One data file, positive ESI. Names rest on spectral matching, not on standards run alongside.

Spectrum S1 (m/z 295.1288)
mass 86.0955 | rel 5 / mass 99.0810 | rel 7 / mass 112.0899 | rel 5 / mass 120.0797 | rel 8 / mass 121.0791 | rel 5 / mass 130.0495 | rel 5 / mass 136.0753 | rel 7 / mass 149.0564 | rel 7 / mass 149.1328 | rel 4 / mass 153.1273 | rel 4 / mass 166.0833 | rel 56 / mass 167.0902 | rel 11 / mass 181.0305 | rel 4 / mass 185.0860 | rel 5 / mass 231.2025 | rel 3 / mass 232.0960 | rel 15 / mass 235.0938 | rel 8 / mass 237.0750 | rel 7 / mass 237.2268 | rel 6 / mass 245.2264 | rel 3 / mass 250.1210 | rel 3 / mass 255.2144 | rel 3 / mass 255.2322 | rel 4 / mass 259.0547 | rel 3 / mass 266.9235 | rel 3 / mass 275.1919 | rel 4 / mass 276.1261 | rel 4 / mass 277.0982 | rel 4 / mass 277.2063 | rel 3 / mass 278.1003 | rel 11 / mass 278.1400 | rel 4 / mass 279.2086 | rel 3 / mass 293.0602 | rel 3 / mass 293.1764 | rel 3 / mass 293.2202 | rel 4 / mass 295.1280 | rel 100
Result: Composition C14H19N2O5+; not identified further. Likely class: Carboxylic acids and derivatives. Observed at 1.9 min.
Peak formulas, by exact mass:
  295.1280 precursor
  278.1003 C14H16NO5+ (loss of NH3)
  237.0750 C12H13O5+ (loss of C2H6N2)
  232.0960 C13H14NO3+ (loss of CH5NO2)
  167.0902 C6H15O5+
  153.1273 C10H17O+
  149.1328 C11H17+
  149.0564 C4H9N2O4+
  136.0753 C8H10NO+
  130.0495 C5H8NO3+
  120.0797 C8H10N+
  99.0810 C6H11O+
  86.0955 C5H12N+

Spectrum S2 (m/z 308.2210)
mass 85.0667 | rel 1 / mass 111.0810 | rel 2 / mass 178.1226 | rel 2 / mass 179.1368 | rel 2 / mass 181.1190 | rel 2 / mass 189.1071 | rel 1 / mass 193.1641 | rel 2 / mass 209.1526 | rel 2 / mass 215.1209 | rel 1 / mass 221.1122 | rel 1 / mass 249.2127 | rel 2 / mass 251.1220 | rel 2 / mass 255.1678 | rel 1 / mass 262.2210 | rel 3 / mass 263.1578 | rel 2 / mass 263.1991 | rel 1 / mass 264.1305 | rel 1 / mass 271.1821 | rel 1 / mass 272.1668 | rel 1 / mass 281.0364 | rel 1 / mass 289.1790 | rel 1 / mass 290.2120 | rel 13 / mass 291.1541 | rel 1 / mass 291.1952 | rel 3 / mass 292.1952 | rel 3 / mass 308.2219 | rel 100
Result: Ion C18H30NO3+, likely [M+H]+ of C18H29NO3; structure open. Observed at 3.8 min.
Possible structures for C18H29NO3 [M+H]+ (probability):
  O=C(O)CC1(CN2CC3(CCCCC3)CC2=O)CCCCC1 (0.20)
  other (0.80)
Peak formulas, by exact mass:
  308.2219 precursor
  291.1952 C18H27O3+ (loss of NH3)
  290.2120 C18H28NO2+ (loss of H2O)
  263.1991 C17H27O2+ (loss of CH3NO)
  209.1526 C13H21O2+ (loss of C5H9NO)
  178.1226 C11H16NO+
  111.0810 C7H11O+

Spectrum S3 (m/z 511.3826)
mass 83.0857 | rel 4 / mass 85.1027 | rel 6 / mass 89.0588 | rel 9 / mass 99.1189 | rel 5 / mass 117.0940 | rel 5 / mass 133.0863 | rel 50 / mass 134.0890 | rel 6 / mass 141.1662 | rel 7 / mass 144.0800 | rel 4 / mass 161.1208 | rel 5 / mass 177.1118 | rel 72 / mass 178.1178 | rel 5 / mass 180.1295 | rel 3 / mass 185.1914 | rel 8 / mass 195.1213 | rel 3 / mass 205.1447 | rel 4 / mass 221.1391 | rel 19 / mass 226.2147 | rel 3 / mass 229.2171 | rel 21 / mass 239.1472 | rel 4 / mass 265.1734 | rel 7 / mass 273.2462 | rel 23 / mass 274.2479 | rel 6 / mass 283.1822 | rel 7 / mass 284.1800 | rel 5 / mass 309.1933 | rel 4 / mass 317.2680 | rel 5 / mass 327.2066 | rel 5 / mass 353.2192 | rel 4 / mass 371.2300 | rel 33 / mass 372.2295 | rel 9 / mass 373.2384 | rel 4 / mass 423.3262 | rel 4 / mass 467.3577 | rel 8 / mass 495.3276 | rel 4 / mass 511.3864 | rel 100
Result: Ion C26H55O9+, likely [M+H]+ of C26H54O9; structure open. Observed at 5.8 min.
Possible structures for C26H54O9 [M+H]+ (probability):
  CCCCCCCCCCOCCOCCOCCOCCOCCOCCOCCOCCO (0.27)
  other (0.73)
Peak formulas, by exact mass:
  511.3864 precursor
  467.3577 C24H51O8+ (loss of C2H4O)
  371.2300 C16H35O9+
  353.2192 C16H33O8+
  317.2680 C18H37O4+
  239.1472 C10H23O6+
  229.2171 C14H29O2+
  221.1391 C10H21O5+
  205.1447 C10H21O4+
  195.1213 C8H19O5+
  185.1914 C12H25O+
  177.1118 C8H17O4+
  133.0863 C6H13O3+
  89.0588 C4H9O2+
  83.0857 C6H11+

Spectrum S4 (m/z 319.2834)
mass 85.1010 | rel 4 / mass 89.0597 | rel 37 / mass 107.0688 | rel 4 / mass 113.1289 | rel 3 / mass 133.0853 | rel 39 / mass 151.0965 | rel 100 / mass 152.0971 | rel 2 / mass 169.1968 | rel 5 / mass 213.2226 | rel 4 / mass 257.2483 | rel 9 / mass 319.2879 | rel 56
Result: Level 2: Triethylene Glycol Monododecyl Ether | C18H38O4 | [M+H]+ | CCCCCCCCCCCCOCCOCCOCCO Chain isomers are possible. Observed at 6.7 min.
Peak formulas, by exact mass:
  319.2879 precursor
  151.0965 C6H15O4+
  85.1010 C6H13+

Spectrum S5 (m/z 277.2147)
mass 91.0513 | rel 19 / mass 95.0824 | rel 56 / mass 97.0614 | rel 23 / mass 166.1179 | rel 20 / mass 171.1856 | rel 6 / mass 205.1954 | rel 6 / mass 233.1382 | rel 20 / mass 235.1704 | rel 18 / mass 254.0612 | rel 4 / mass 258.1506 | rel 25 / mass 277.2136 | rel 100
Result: Composition C16H30NaO2+; not identified further. Another ion of the same compound would help confirm this. Observed at 7.9 min.
Peak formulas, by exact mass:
  277.2136 precursor
  205.1954 C15H25+ (loss of CH5NaO2)
  97.0614 C4H10NaO+

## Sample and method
Organism or sample type: Homo sapiens
Acquired on: maXis
Study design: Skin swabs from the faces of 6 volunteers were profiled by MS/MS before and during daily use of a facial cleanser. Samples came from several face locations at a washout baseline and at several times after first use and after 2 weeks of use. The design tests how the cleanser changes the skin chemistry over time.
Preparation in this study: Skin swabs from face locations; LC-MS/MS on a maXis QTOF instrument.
Material: facial skin swab
Time: day 14, 24 hours after use
Treatment: Colgate facial cleanser
Dataset: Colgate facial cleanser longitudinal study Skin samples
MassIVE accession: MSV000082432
